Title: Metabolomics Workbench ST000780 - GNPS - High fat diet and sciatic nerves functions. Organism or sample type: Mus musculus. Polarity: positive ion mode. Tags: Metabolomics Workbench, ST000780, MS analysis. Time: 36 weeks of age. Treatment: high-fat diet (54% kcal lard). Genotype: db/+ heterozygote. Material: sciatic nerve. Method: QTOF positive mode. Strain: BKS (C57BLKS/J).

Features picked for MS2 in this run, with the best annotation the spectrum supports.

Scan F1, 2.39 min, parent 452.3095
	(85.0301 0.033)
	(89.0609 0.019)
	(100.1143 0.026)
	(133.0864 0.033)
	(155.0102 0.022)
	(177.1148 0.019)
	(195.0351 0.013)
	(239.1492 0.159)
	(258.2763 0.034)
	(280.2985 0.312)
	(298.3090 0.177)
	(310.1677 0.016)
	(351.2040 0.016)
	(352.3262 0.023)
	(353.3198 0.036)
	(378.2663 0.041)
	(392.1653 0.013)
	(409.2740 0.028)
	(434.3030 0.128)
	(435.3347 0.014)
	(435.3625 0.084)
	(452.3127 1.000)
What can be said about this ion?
Lipid LPE O-17:1 (C22H46NO6P, [M+H]+); chains and positions are not fixed.
Assigned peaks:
- m/z 452.3127 C22H47NO6P+ (precursor)
- m/z 434.3030 C22H45NO5P+ (H2O lost)
- m/z 409.2740 C20H42O6P+ (C2H5N lost)
- m/z 298.3090 C19H40NO+
- m/z 280.2985 C19H38N+
- m/z 155.0102 C3H8O5P+

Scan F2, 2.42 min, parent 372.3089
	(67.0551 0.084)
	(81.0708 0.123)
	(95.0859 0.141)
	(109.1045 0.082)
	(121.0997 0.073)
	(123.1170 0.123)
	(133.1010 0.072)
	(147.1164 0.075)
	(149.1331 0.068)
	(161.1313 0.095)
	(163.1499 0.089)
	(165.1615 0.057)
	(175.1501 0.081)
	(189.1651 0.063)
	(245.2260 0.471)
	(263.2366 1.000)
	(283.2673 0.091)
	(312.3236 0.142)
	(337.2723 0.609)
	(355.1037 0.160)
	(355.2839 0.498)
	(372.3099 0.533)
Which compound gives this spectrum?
The ion is C21H42NO4+. Class: Fatty Acyls.
Assigned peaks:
- m/z 372.3099 C21H42NO4+ (precursor)
- m/z 355.2839 C21H39O4+ (NH3 lost)
- m/z 337.2723 C21H37O3+ (H2O + NH3 lost)
- m/z 263.2366 C18H31O+
- m/z 245.2260 C18H29+
- m/z 189.1651 C14H21+
- m/z 149.1331 C11H17+
- m/z 147.1164 C11H15+
- m/z 133.1010 C10H13+
- m/z 123.1170 C9H15+
- m/z 95.0859 C7H11+
- m/z 81.0708 C6H9+
- m/z 67.0551 C5H7+

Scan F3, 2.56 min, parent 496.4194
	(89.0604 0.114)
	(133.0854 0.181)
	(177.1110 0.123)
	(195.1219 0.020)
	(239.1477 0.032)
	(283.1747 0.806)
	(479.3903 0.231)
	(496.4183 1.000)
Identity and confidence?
C26H58NO7+; most likely C26H54O7 as [M+NH4]+. No structure assigned. Class: Organooxygen compounds.
Assigned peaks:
- m/z 496.4183 C26H58NO7+ (precursor)
- m/z 283.1747 C12H27O7+
Structure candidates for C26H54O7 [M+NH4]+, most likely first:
- 3,6,9,12,15,18-Hexaoxadotriacontan-1-ol, CCCCCCCCCCCCCCOCCOCCOCCOCCOCCOCCO 0.30
- CCCCCCCCCCCCC(C)OCCOCCOCCOCCOCCOCCO (in silico) 0.07
- other 0.63

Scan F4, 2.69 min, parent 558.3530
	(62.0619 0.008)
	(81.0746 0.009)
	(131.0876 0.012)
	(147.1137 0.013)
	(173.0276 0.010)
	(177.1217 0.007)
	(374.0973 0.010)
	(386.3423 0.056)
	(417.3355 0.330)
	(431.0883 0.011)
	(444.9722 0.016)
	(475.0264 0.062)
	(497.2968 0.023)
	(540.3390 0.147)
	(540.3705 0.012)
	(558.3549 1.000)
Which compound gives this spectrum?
Lipid: LPE 24:4 (C29H52NO7P, [M+H]+).
Assigned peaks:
- m/z 558.3549 C29H53NO7P+ (precursor)
- m/z 417.3355 C27H45O3+
- m/z 386.3423 C26H44NO+

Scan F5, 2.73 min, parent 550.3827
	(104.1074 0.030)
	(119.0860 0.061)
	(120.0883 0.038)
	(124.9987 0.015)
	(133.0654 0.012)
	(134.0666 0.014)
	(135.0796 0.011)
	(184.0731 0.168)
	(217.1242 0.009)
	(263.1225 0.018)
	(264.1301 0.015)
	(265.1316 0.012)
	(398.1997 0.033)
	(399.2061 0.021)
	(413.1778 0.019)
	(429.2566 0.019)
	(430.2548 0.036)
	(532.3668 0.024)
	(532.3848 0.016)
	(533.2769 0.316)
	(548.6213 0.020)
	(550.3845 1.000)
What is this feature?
lysophosphatidylcholine; LPC 20:1; C28H56NO7P; [M+H]+. The chain is known only by its carbons and double bonds.
Assigned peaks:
- m/z 550.3845 C28H57NO7P+ (precursor)
- m/z 184.0731 C5H15NO4P+
- m/z 119.0860 C9H11+
- m/z 104.1074 C5H14NO+

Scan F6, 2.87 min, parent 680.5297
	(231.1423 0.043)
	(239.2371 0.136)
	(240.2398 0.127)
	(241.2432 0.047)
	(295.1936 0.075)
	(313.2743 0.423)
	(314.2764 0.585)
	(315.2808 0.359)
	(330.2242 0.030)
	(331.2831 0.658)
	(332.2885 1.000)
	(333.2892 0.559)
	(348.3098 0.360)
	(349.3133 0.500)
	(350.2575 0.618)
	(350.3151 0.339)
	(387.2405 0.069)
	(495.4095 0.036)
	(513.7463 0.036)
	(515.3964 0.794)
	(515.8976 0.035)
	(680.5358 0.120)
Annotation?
Not annotated.

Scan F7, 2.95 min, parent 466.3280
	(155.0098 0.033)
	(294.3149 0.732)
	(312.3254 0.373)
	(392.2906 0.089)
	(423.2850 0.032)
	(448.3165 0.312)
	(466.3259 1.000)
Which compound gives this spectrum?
[M+H]+ of LPE O-18:1, C23H48NO6P; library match, given at the level the spectrum supports. The chain is known only by its carbons and double bonds. Class: ether lysophosphatidylethanolamine.
Assigned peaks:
- m/z 466.3259 C23H49NO6P+ (precursor)
- m/z 392.2906 C20H43NO4P+ (C3H6O2 lost)
- m/z 312.3254 C20H42NO+
- m/z 294.3149 C20H40N+
- m/z 155.0098 C3H8O5P+

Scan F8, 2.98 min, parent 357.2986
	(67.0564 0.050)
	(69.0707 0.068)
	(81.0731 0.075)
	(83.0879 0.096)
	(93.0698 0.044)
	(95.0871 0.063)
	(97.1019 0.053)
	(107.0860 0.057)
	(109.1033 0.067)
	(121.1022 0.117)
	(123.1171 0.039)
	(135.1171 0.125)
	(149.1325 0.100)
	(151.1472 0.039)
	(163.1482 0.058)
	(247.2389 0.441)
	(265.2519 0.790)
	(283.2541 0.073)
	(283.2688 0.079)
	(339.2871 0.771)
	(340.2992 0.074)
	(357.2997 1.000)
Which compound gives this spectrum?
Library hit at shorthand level: MG 18:1 | C21H40O4 | [M+H]+. Compound class: monoacylglycerol.
Assigned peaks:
- m/z 357.2997 C21H41O4+ (precursor)
- m/z 265.2519 C18H33O+ (C3H8O3 lost)
- m/z 163.1482 C12H19+
- m/z 151.1472 C11H19+
- m/z 149.1325 C11H17+
- m/z 135.1171 C10H15+
- m/z 123.1171 C9H15+
- m/z 121.1022 C9H13+
- m/z 107.0860 C8H11+
- m/z 97.1019 C7H13+
- m/z 93.0698 C7H9+
- m/z 69.0707 C5H9+

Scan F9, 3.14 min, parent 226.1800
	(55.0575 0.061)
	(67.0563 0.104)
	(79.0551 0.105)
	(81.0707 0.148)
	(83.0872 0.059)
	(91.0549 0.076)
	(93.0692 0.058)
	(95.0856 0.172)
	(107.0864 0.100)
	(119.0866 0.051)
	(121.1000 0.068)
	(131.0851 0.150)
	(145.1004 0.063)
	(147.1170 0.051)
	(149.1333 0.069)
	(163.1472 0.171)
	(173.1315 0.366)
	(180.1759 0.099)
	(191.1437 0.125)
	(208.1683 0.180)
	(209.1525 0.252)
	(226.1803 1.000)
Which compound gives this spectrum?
The ion is C13H24NO2+.
Assigned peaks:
- m/z 226.1803 C13H24NO2+ (precursor)
- m/z 209.1525 C13H21O2+ (NH3 lost)
- m/z 208.1683 C13H22NO+ (H2O lost)
- m/z 191.1437 C13H19O+ (H2O + NH3 lost)
- m/z 180.1759 C12H22N+ (CH2O2 lost)
- m/z 173.1315 C13H17+ (2 H2O + NH3 lost)
- m/z 163.1472 C12H19+ (CH5NO2 lost)
- m/z 149.1333 C11H17+ (C2H7NO2 lost)
- m/z 147.1170 C11H15+ (C2H9NO2 lost)
- m/z 145.1004 C11H13+ (C2H11NO2 lost)
- m/z 131.0851 C10H11+ (C3H13NO2 lost)
- m/z 119.0866 C9H11+
- m/z 107.0864 C8H11+
- m/z 95.0856 C7H11+
- m/z 93.0692 C7H9+
- m/z 91.0549 C7H7+
- m/z 81.0707 C6H9+
- m/z 79.0551 C6H7+

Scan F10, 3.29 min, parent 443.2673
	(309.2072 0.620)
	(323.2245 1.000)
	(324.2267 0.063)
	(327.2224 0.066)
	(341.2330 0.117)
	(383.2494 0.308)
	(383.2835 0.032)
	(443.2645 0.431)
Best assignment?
No annotation.

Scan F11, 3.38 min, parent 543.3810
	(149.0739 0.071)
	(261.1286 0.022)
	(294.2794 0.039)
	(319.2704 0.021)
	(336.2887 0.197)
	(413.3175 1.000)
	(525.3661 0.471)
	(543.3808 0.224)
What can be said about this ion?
C29H55N2O5S+; most likely C29H54N2O5S as [M+H]+. No structure assigned. Class: Fatty Acyls.
Assigned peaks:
- m/z 543.3808 C29H55N2O5S+ (precursor)
- m/z 336.2887 C21H38NO2+
- m/z 149.0739 C5H13N2OS+
Structure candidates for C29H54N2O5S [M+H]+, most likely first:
- CCCCCCCCC=CCCCCCCCC(=O)SCCNC(=O)CCNC(=O)C(O)C(C)(C)CO (in silico) 0.17
- other 0.83

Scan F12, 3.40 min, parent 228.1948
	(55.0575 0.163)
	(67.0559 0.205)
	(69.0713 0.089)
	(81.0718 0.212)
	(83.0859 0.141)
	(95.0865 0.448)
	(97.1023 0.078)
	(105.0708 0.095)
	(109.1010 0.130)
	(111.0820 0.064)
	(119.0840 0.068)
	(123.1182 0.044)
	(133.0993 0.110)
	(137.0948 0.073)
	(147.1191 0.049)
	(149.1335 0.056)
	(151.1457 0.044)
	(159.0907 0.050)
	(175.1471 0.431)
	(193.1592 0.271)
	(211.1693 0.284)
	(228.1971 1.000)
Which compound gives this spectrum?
The ion is C13H26NO2+. Class: Fatty Acyls.
Assigned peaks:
- m/z 228.1971 C13H26NO2+ (precursor)
- m/z 211.1693 C13H23O2+ (NH3 lost)
- m/z 193.1592 C13H21O+ (H2O + NH3 lost)
- m/z 175.1471 C13H19+ (2 H2O + NH3 lost)
- m/z 149.1335 C11H17+ (C2H9NO2 lost)
- m/z 109.1010 C8H13+
- m/z 105.0708 C8H9+
- m/z 97.1023 C7H13+
- m/z 95.0865 C7H11+
- m/z 83.0859 C6H11+

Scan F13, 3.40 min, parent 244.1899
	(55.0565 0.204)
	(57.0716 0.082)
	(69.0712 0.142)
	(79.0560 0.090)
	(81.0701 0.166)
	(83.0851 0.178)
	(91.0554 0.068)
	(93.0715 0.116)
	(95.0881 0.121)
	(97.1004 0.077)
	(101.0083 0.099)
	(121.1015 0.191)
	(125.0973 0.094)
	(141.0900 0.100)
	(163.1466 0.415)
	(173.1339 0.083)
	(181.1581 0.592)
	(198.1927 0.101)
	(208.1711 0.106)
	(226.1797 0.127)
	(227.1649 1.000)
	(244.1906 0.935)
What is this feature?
The ion is C13H26NO3+.
Assigned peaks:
- m/z 244.1906 C13H26NO3+ (precursor)
- m/z 227.1649 C13H23O3+ (NH3 lost)
- m/z 226.1797 C13H24NO2+ (H2O lost)
- m/z 208.1711 C13H22NO+ (2 H2O lost)
- m/z 181.1581 C12H21O+ (CH5NO2 lost)
- m/z 173.1339 C13H17+ (H9NO3 lost)
- m/z 125.0973 C8H13O+
- m/z 121.1015 C9H13+
- m/z 97.1004 C7H13+
- m/z 91.0554 C7H7+
- m/z 83.0851 C6H11+
- m/z 81.0701 C6H9+
Structure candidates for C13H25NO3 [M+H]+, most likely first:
- 13-amino-13-oxotridecanoic acid, NC(=O)CCCCCCCCCCCC(=O)O (in silico) 0.11
- other 0.89

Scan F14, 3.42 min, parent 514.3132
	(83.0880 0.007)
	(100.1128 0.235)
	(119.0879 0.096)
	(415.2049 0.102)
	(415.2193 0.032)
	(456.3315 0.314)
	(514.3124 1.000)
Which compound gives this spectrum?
No annotation.

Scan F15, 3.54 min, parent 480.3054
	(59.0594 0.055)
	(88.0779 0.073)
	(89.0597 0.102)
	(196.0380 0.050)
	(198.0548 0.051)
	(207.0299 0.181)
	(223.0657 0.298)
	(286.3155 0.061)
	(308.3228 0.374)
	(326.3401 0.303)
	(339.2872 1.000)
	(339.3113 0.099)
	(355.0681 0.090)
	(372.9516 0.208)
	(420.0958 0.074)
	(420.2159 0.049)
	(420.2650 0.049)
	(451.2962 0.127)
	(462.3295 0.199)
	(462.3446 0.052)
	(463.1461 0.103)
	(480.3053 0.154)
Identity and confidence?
Lipid: LPE 18:1 (C23H46NO7P, [M+H]+).
Assigned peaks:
- m/z 480.3053 C23H47NO7P+ (precursor)
- m/z 326.3401 C21H44NO+
- m/z 196.0380 C5H11NO5P+
- m/z 89.0597 C4H9O2+

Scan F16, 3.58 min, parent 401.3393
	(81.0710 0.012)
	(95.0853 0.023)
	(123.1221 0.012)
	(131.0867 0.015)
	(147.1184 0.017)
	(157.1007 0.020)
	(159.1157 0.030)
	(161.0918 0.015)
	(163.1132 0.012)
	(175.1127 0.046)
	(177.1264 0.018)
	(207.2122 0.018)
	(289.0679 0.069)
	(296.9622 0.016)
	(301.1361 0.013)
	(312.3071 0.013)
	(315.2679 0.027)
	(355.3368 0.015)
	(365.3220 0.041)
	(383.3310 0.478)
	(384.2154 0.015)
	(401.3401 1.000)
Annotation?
The ion is C27H45O2+. Class: Steroids and steroid derivatives.
Assigned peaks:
- m/z 401.3401 C27H45O2+ (precursor)
- m/z 383.3310 C27H43O+ (H2O lost)
- m/z 365.3220 C27H41+ (2 H2O lost)
- m/z 315.2679 C22H35O+ (C5H10O lost)
- m/z 175.1127 C12H15O+
- m/z 157.1007 C12H13+
- m/z 95.0853 C7H11+

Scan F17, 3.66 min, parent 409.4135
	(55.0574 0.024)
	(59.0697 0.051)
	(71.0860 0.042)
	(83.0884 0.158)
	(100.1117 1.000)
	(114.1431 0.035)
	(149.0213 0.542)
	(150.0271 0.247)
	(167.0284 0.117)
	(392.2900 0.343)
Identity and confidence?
No confident match or formula.

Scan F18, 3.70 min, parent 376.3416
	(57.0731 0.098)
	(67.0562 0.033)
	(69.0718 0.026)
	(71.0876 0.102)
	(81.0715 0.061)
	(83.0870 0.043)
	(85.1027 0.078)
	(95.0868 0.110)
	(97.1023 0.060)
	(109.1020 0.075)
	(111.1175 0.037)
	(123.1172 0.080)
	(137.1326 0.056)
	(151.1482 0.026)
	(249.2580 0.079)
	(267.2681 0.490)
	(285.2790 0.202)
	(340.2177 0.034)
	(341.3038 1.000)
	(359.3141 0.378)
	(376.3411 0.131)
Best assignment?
The ion is C21H46NO4+. Class: Glycerolipids.
Assigned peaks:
- m/z 376.3411 C21H46NO4+ (precursor)
- m/z 359.3141 C21H43O4+ (NH3 lost)
- m/z 341.3038 C21H41O3+ (H2O + NH3 lost)
- m/z 285.2790 C18H37O2+ (C3H9NO2 lost)
- m/z 267.2681 C18H35O+
- m/z 249.2580 C18H33+
- m/z 137.1326 C10H17+
- m/z 123.1172 C9H15+
- m/z 109.1020 C8H13+
- m/z 97.1023 C7H13+
- m/z 95.0868 C7H11+

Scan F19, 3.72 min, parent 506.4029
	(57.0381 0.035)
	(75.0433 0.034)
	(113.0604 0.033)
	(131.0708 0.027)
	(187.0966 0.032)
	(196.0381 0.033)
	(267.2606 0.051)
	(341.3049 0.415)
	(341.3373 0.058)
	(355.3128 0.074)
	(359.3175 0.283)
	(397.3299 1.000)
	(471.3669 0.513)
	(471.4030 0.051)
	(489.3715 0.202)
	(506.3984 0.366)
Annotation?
C27H56NO7+; most likely C27H52O7 as [M+NH4]+. No structure assigned. Class: Glycerolipids.
Assigned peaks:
- m/z 471.3669 C27H51O6+ (H2O + NH3 lost)
- m/z 397.3299 C24H45O4+
- m/z 359.3175 C21H43O4+
- m/z 341.3049 C21H41O3+

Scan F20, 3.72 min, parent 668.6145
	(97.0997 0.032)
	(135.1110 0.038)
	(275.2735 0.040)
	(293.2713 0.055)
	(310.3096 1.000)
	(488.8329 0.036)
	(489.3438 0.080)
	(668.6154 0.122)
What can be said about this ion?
The ion is C41H82NO5+.
Assigned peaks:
- m/z 668.6154 C41H82NO5+ (precursor)
- m/z 310.3096 C20H40NO+
- m/z 275.2735 C20H35+

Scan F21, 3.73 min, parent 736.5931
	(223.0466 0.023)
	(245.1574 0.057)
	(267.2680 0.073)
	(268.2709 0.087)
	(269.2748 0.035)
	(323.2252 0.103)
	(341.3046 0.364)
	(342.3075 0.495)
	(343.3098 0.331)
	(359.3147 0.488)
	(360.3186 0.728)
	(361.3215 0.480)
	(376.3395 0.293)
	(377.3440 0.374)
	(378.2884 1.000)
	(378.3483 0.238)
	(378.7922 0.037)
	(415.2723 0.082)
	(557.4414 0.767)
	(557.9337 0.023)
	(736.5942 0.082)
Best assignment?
No confident match or formula.

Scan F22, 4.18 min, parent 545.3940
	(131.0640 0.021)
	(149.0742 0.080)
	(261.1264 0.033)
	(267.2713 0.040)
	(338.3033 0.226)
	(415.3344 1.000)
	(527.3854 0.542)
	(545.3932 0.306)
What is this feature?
C29H57N2O5S+; most likely C29H56N2O5S as [M+H]+. No structure assigned. Class: Fatty Acyls.
Assigned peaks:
- m/z 545.3932 C29H57N2O5S+ (precursor)
- m/z 527.3854 C29H55N2O4S+ (H2O lost)
- m/z 338.3033 C21H40NO2+
- m/z 149.0742 C5H13N2OS+
Structure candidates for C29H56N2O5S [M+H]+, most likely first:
- CCCCCCCCCCCCCCCCCC(=O)SCCNC(=O)CCNC(=O)C(O)C(C)(C)CO (in silico) 0.17
- other 0.83

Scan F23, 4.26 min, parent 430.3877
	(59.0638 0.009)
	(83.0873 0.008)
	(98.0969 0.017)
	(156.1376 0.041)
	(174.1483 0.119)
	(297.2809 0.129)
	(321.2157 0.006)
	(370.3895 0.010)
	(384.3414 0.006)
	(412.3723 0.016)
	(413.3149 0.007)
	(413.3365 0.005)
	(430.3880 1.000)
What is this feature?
C25H52NO4+; most likely C25H51NO4 as [M+H]+. No structure assigned. Class: Fatty Acyls.
Assigned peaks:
- m/z 430.3880 C25H52NO4+ (precursor)
- m/z 297.2809 C19H37O2+
- m/z 174.1483 C9H20NO2+
- m/z 156.1376 C9H18NO+
- m/z 98.0969 C6H12N+
Structure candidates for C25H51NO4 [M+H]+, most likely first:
- CCCCCCCCCCCCCCCC(=O)OC(C)CN(CC(C)O)CC(C)O (in silico) 0.17
- other 0.83

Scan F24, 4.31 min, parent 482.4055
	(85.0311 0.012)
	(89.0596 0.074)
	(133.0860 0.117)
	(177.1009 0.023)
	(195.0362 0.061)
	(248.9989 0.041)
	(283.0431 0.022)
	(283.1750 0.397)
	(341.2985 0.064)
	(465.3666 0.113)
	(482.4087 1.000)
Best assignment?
C25H56NO7+; most likely C25H52O7 as [M+NH4]+. No structure assigned.
Assigned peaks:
- m/z 482.4087 C25H56NO7+ (precursor)
- m/z 283.1750 C12H27O7+
Structure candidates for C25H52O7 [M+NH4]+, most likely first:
- CCCCCCCCCCCCCOCCOCCOCCOCCOCCOCCO 0.25
- CCCCCCCCCCCC(C)OCCOCCOCCOCCOCCOCCO (in silico) 0.09
- other 0.66

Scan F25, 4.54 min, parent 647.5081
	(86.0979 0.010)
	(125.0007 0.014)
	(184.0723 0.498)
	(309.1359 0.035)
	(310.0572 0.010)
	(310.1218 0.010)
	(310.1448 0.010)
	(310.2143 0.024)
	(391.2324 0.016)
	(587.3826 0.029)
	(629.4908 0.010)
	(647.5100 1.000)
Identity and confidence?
Level 3: SM 30:1;O2 | C35H71N2O6P | [M+H]+.
Assigned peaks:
- m/z 647.5100 C35H72N2O6P+ (precursor)
- m/z 310.2143 C14H33NO4P+
- m/z 184.0723 C5H15NO4P+
